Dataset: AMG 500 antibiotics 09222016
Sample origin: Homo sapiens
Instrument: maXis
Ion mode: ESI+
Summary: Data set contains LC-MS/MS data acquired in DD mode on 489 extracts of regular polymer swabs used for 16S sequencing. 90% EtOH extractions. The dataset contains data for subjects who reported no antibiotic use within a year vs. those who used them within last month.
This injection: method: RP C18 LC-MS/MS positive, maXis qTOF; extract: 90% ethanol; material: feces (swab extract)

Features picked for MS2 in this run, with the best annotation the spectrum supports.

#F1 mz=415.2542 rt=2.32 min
133.0858	100 C6H13O3+
89.0591	87 C4H9O2+
177.1118	26 C8H17O4+
415.2537	13 C18H39O10+ precursor
371.2268	6 C16H35O9+ loss of C2H4O
107.0699	6 C4H11O3+
327.1979	5
221.1385	5 C10H21O5+
87.0429	4 C4H7O2+
134.0885	4
175.0961	4 C8H15O4+
131.0700	3 C6H11O3+
413.1483	3
239.1461	2
Interpretation: Level 2: Nonaethylene glycol | C18H38O10 | [M+H]+ | OCCOCCOCCOCCOCCOCCOCCOCCOCCO Stereochemistry is not determined.

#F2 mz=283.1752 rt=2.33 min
89.0591	100 C4H9O2+
133.0851	70 C6H13O3+
283.1751	32 C12H27O7+ precursor
177.1121	24 C8H17O4+
239.1492	8
195.1235	6
134.0882	6
107.0682	4
90.0621	3
87.0419	3
151.0951	2 C6H15O4+
178.1169	2
Interpretation: Putatively Hexaethylene glycol (C12H26O7, [M+H]+): OCCOCCOCCOCCOCCOCCO

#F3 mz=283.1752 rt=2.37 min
89.0588	100 C4H9O2+
133.0855	79 C6H13O3+
283.1746	32 C12H27O7+ precursor
177.1121	24 C8H17O4+
134.0881	6
239.1496	5
107.0687	4
195.1220	4 C8H19O5+ loss of C4H8O2
90.0626	4
151.0956	3 C6H15O4+
Interpretation: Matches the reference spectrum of Hexaethylene glycol. Formula C12H26O7, ion [M+H]+, structure OCCOCCOCCOCCOCCOCCO.

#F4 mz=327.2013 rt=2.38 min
89.0590	100 C4H9O2+
133.0857	80 C6H13O3+
177.1116	28 C8H17O4+
327.2000	27 C14H31O8+ precursor
283.1695	8
103.0378	5 C4H7O3+
134.0885	4
221.1416	4
207.1106	3
307.1332	3
239.1519	3
325.1771	3
107.0683	3
178.1143	2
Interpretation: [M+H]+ of C14H30O8: heptaethylene glycol, OCCOCCOCCOCCOCCOCCOCCO, or an isomer much like it.
Structure candidates for C14H30O8 [M+H]+, most likely first: heptaethylene glycol, OCCOCCOCCOCCOCCOCCOCCO 48%; not listed 52%

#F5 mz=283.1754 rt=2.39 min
89.0590	100 C4H9O2+
133.0859	85 C6H13O3+
283.1751	37 C12H27O7+ precursor
177.1116	23 C8H17O4+
239.1482	6 C10H23O6+ loss of C2H4O
107.0713	6
195.1232	5
90.0631	4
151.0946	2
Interpretation: Putatively Hexaethylene glycol (C12H26O7, [M+H]+): O(CCOCCO)CCOCCOCCOCCO Isomers are not excluded.

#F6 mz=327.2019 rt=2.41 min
89.0592	100 C4H9O2+
133.0854	85 C6H13O3+
327.2022	28 C14H31O8+ precursor
177.1119	22 C8H17O4+
283.1763	8
90.0627	6
107.0696	5 C4H11O3+
239.1475	5 C10H23O6+ loss of C4H8O2
134.0898	5
221.1390	4
178.1171	4
87.0425	3
131.0682	3
Interpretation: [M+H]+ of C14H30O8: heptaethylene glycol, OCCOCCOCCOCCOCCOCCOCCO, or an isomer much like it. Likely class: Organooxygen compounds.
Structure candidates for C14H30O8 [M+H]+, most likely first: heptaethylene glycol, OCCOCCOCCOCCOCCOCCOCCO 48%; not listed 52%

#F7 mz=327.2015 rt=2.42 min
89.0586	100 C4H9O2+
133.0851	88 C6H13O3+
177.1116	31 C8H17O4+
327.2019	27 C14H31O8+ precursor
134.0896	8
239.1478	6 C10H23O6+ loss of C4H8O2
107.0693	5 C4H11O3+
221.1395	4
283.1758	4
90.0627	4
195.1236	3
87.0424	3
Interpretation: [M+H]+ of C14H30O8: heptaethylene glycol, OCCOCCOCCOCCOCCOCCOCCO, or an isomer much like it.
Structure candidates for C14H30O8 [M+H]+, most likely first: heptaethylene glycol, OCCOCCOCCOCCOCCOCCOCCO 48%; not listed 52%

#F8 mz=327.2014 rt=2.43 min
89.0589	100 C4H9O2+
133.0855	88 C6H13O3+
177.1119	32 C8H17O4+
327.2006	25 C14H31O8+ precursor
283.1751	7
90.0632	5
134.0886	5
239.1482	5 C10H23O6+ loss of C4H8O2
107.0706	4 C4H11O3+
221.1370	4
178.1167	3
87.0437	2
Interpretation: The ion is C14H31O8+.

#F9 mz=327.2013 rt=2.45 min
89.0590	100 C4H9O2+
133.0854	97 C6H13O3+
177.1119	32 C8H17O4+
327.2006	28 C14H31O8+ precursor
134.0894	6
283.1748	6 C12H27O7+ loss of C2H4O
239.1488	5 C10H23O6+ loss of C4H8O2
90.0621	5
221.1372	5 C10H21O5+
107.0693	4
178.1156	3
87.0436	3
195.1219	2
Interpretation: The ion is C14H31O8+.

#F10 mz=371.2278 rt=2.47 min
133.0855	100 C6H13O3+
89.0591	99 C4H9O2+
177.1118	37 C8H17O4+
371.2267	22 C16H35O9+ precursor
134.0894	7
283.1766	5
327.2009	5 C14H31O8+ loss of C2H4O
107.0695	5 C4H11O3+
87.0434	5 C4H7O2+
221.1372	5 C10H21O5+
90.0622	4
178.1153	4
239.1488	4
Interpretation: The ion is C16H35O9+. Likely class: Organooxygen compounds.

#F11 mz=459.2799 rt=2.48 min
89.0590	100 C4H9O2+
133.0852	83 C6H13O3+
177.1123	36 C8H17O4+
459.2798	14 C20H43O11+ precursor
221.1386	8
87.0433	6 C4H7O2+
90.0621	5
131.0704	4 C6H11O3+
175.0960	3 C8H15O4+
107.0691	3 C4H11O3+
327.2008	3 C14H31O8+
178.1154	3
415.2531	2 C18H39O10+ loss of C2H4O
134.0894	2
Interpretation: Putatively decaethylene glycol (C20H42O11, [M+H]+): OCCOCCOCCOCCOCCOCCOCCOCCOCCOCCO

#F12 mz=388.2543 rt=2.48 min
371.2271	100 C16H35O9+ loss of NH3
133.0856	99 C6H13O3+
89.0590	89 C4H9O2+
177.1121	50 C8H17O4+
372.2309	22
221.1370	11
327.2016	9
283.1751	7 C12H27O7+
134.0896	6
265.1615	6
107.0696	5 C4H11O3+
87.0430	5 C4H7O2+
388.2497	4 C16H38NO9+ precursor
90.0612	4
Interpretation: [M+NH4]+ of C16H34O9: Octaethylene glycol, OCCOCCOCCOCCOCCOCCOCCOCCO.
Structure candidates for C16H34O9 [M+NH4]+, most likely first: Octaethylene glycol, OCCOCCOCCOCCOCCOCCOCCOCCO 91%; not listed 9%

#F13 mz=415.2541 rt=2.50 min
89.0591	100 C4H9O2+
133.0857	100 C6H13O3+
177.1118	38 C8H17O4+
415.2541	15 C18H39O10+ precursor
221.1389	6
87.0436	6 C4H7O2+
134.0894	6
371.2282	5
107.0701	4 C4H11O3+
327.2026	4
178.1156	3
90.0623	3
283.1739	3 C12H27O7+
239.1476	3 C10H23O6+
Interpretation: Level 2: Nonaethylene glycol | C18H38O10 | [M+H]+ | OCCOCCOCCOCCOCCOCCOCCOCCOCCO

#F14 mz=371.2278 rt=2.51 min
89.0591	100 C4H9O2+
133.0856	100 C6H13O3+
177.1123	38 C8H17O4+
371.2277	23 C16H35O9+ precursor
134.0889	7
221.1385	6 C10H21O5+
327.2010	5 C14H31O8+ loss of C2H4O
90.0628	4
107.0695	4 C4H11O3+
283.1755	4
87.0432	4
178.1154	3
239.1500	3
131.0696	2
Interpretation: [M+H]+ of C16H34O9: Octaethylene glycol, OCCOCCOCCOCCOCCOCCOCCOCCO.
Structure candidates for C16H34O9 [M+H]+, most likely first: Octaethylene glycol, OCCOCCOCCOCCOCCOCCOCCOCCO 92%; not listed 8%

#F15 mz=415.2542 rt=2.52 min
89.0590	100 C4H9O2+
133.0857	90 C6H13O3+
177.1120	35 C8H17O4+
415.2544	14 C18H39O10+ precursor
221.1382	6 C10H21O5+
87.0434	5 C4H7O2+
134.0895	5
107.0700	5 C4H11O3+
90.0627	4
371.2271	3 C16H35O9+ loss of C2H4O
239.1477	3 C10H23O6+
178.1165	3
131.0701	3 C6H11O3+
283.1771	2
Interpretation: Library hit: Nonaethylene glycol; C18H38O10; [M+H]+; OCCOCCOCCOCCOCCOCCOCCOCCOCCO.

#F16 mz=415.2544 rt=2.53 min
89.0591	100 C4H9O2+
133.0856	95 C6H13O3+
177.1120	39 C8H17O4+
415.2543	14 C18H39O10+ precursor
221.1385	7 C10H21O5+
134.0886	6
87.0435	5 C4H7O2+
107.0697	4 C4H11O3+
371.2277	4
90.0624	3
327.2018	3
178.1153	3
131.0695	3 C6H11O3+
Interpretation: Level 2: Nonaethylene glycol | C18H38O10 | [M+H]+ | OCCOCCOCCOCCOCCOCCOCCOCCOCCO Regioisomers cannot be ruled out by MS2.

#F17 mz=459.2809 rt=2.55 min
89.0590	100 C4H9O2+
133.0856	91 C6H13O3+
177.1121	39 C8H17O4+
459.2804	14 C20H43O11+ precursor
221.1386	6
87.0433	5 C4H7O2+
134.0888	5
131.0703	5 C6H11O3+
107.0695	4 C4H11O3+
178.1155	4
371.2287	3
415.2540	3
90.0619	3
175.0949	2 C8H15O4+
Interpretation: Putatively decaethylene glycol (C20H42O11, [M+H]+): OCCOCCOCCOCCOCCOCCOCCOCCOCCOCCO Regioisomers cannot be ruled out by MS2.

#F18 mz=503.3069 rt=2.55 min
133.0856	100 C6H13O3+
89.0591	99 C4H9O2+
177.1125	43 C8H17O4+
221.1386	11
503.3068	11 C22H47O12+ precursor
87.0434	7 C4H7O2+
107.0700	4 C4H11O3+
175.0970	4
90.0625	4
293.1444	4
134.0895	4
459.2802	3
131.0700	3 C6H11O3+
265.1653	3
Interpretation: Putatively undecaethylene glycol (C22H46O12, [M+H]+): OCCOCCOCCOCCOCCOCCOCCOCCOCCOCCOCCO

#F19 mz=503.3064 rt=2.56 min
89.0592	100 C4H9O2+
133.0856	98 C6H13O3+
177.1119	40 C8H17O4+
503.3067	11 C22H47O12+ precursor
221.1376	8 C10H21O5+
87.0435	8 C4H7O2+
134.0899	6
131.0701	5 C6H11O3+
107.0697	4 C4H11O3+
90.0621	4
175.0965	3 C8H15O4+
459.2813	3
178.1167	3
293.1423	2
Interpretation: Neutral formula C22H46O12 ([M+H]+); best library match undecaethylene glycol, SMILES OCCOCCOCCOCCOCCOCCOCCOCCOCCOCCOCCO. No standard was run, so an isomer is possible.

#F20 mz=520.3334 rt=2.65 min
133.0858	100 C6H13O3+
503.3059	79 C22H47O12+ loss of NH3
89.0590	77 C4H9O2+
177.1117	61 C8H17O4+
520.3329	20 C22H50NO12+ precursor
221.1387	15
504.3094	13
103.0381	12
87.0434	10 C4H7O2+
265.1648	7
459.2802	6
175.0969	5
131.0712	5
309.1904	4
Interpretation: Level 3: C22H46O12 | [M+NH4]+ | undecaethylene glycol or isomer | OCCOCCOCCOCCOCCOCCOCCOCCOCCOCCOCCO

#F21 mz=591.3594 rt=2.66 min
133.0856	100 C6H13O3+
89.0592	89 C4H9O2+
177.1121	49 C8H17O4+
591.3597	15 C26H55O14+ precursor
221.1382	13 C10H21O5+
87.0437	9 C4H7O2+
131.0701	6 C6H11O3+
175.0963	6 C8H15O4+
134.0890	5
265.1649	4
178.1150	4
107.0705	3
309.1900	3
90.0632	3
Interpretation: Level 2: HO-PEG13-OH | C26H54O14 | [M+H]+ | OCCOCCOCCOCCOCCOCCOCCOCCOCCOCCOCCOCCOCCO

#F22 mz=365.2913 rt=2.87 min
183.1493	100 C10H19N2O+
156.1380	72 C9H18NO+
184.1527	11
157.1414	10
Interpretation: The ion is C20H37N4O2+.

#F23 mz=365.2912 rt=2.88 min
183.1492	100 C10H19N2O+
156.1381	69 C9H18NO+
184.1524	16
157.1412	5
Interpretation: The ion is C20H37N4O2+.

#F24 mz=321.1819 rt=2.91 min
168.1015	100 C9H14NO2+
303.1723	71
150.0912	60 C9H12NO+
178.0864	52 C10H12NO2+
196.0963	51 C10H14NO3+
108.0802	38 C7H10N+
215.1270	36 C11H19O4+
293.1855	33 C16H25N2O3+ loss of CO
275.1752	30 C16H23N2O2+ loss of CH2O2
136.0751	30 C8H10NO+
321.1806	29 C17H25N2O4+ precursor
126.0904	25 C7H12NO+
169.1051	11
304.1792	11
Interpretation: C17H25N2O4+; most likely C17H24N2O4 as [M+H]+. No structure assigned.

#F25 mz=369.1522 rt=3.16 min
369.1517	100 C16H26NaO8+ precursor
309.1312	38 C16H21O6+ loss of H5NaO2
249.1096	10 C12H18NaO4+
367.1316	9
367.2095	4
167.1045	4 C8H16NaO2+
189.0855	3
123.1210	3
310.1381	2
227.1284	2
160.1134	2
111.0809	2 C7H11O+
168.0975	2
107.0843	2 C8H11+
Interpretation: The ion is C16H26NaO8+.

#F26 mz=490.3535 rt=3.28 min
490.3536	100 C29H48NO5+ precursor
430.3308	49 C27H44NO3+ loss of C2H4O2
161.1327	15 C12H17+
273.2229	14
412.3178	10
472.3418	8 C29H46NO4+ loss of H2O
431.3291	8
255.2108	8 C19H27+
121.0631	7
133.0859	6
156.0962	5
147.1160	5 C11H15+
131.0868	5
488.3349	5
Interpretation: The ion is C29H48NO5+.
Structure candidates for C29H47NO5 [M+H]+, most likely first: CC(=O)OC1CC2C3CCC4C(=O)C(O)CCC4(C)C3CCC2(C)C1C(C)C1NCC(C)CC1O 10%; not listed 90%

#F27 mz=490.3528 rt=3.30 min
490.3510	100 C29H48NO5+ precursor
430.3311	50 C27H44NO3+ loss of C2H4O2
143.1058	20 C8H15O2+
161.1329	16 C12H17+
273.2173	14
412.3173	13
144.1106	11
472.3440	10
431.3350	8
121.0653	8 C8H9O+
147.1165	7 C11H15+
375.1980	7
133.1001	5 C10H13+
117.0701	4 C9H9+
Interpretation: The ion is C29H48NO5+.

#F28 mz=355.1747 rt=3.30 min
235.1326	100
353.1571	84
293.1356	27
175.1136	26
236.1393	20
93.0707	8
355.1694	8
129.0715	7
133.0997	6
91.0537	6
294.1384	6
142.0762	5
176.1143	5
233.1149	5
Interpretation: Unknown.

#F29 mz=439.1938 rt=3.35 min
439.1935	100 C20H32NaO9+ precursor
379.1717	15 C18H28NaO7+ loss of C2H4O2
437.2379	14
437.1777	10
377.1556	9 C18H26NaO7+ loss of C2H6O2
119.0847	5 C9H11+
437.3034	3
380.1775	3
378.1646	3
105.0698	3 C8H9+
175.1118	2 C12H15O+
133.0880	2
159.1163	2 C12H15+
161.1325	2 C12H17+
Interpretation: C20H32NaO9+; most likely C20H32O9 as [M+Na]+. No structure assigned.

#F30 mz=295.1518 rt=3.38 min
295.1510	100 C14H24NaO5+ precursor
235.1305	21 C12H20NaO3+ loss of C2H4O2
153.1270	8 C10H17O+
95.0846	3 C7H11+
135.1159	3 C10H15+
236.1342	3
293.1413	2
175.1126	2
93.0681	2
213.1457	2 C10H22NaO3+ loss of C4H2O2
154.1283	1
238.1480	1
107.0833	1
136.1272	1
Interpretation: C14H24NaO5+; most likely C14H24O5 as [M+Na]+. No structure assigned.
Structure candidates for C14H24O5 [M+Na]+, most likely first: CC(=O)OC1CC(C(C)(C)O)C(OC(C)=O)CC1C 32%; CC(=O)OCC(C)C1OCC(OC(C)=O)C(C)C1C 5%; CCC1(C(C)C)OC(OC(C)=O)C(OC(C)=O)C1C 5%; [(3R,4S)-2-acetyloxy-4,5,5-triethyloxolan-3-yl] acetate, CCC1C(OC(C)=O)C(OC(C)=O)OC1(CC)CC 4%; not listed 54%

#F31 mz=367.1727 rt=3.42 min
367.1725	100 C17H28NaO7+ precursor
307.1506	50 C15H24NaO5+ loss of C2H4O2
247.1313	12 C15H19O3+
365.1908	6
107.0851	6 C8H11+
308.1544	5
309.1638	5
165.1247	3 C9H18NaO+
225.1517	3
147.1167	3 C11H15+
248.1345	3
105.0697	2
81.0699	2
365.1273	2
Interpretation: C17H28NaO7+; most likely C17H28O7 as [M+Na]+. No structure assigned.

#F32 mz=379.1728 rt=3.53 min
379.1730	100 C18H28NaO7+ precursor
319.1512	46 C16H24NaO5+ loss of C2H4O2
177.1264	15 C12H17O+
321.1677	15 C18H25O5+ loss of H3NaO2
259.1306	6
320.1517	4
237.1510	4
121.0995	3
178.1279	2
93.0696	2 C7H9+
169.1209	2 C10H17O2+
377.2285	2
81.0679	2
135.1179	2
Interpretation: The ion is C18H28NaO7+.

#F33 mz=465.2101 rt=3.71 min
465.2097	100 C22H34NaO9+ precursor
405.1902	24 C22H29O7+ loss of H5NaO2
119.0856	5 C9H11+
407.2021	5 C20H32NaO7+ loss of C2H2O2
147.1154	5 C11H15+
117.0691	4 C9H9+
345.1668	4 C18H26NaO5+
203.1447	4
101.0619	3
406.1916	3
131.0852	3 C10H11+
115.0530	3 C9H7+
81.0697	3 C6H9+
145.1002	3 C11H13+
Interpretation: C22H34NaO9+; most likely C22H34O9 as [M+Na]+. No structure assigned.
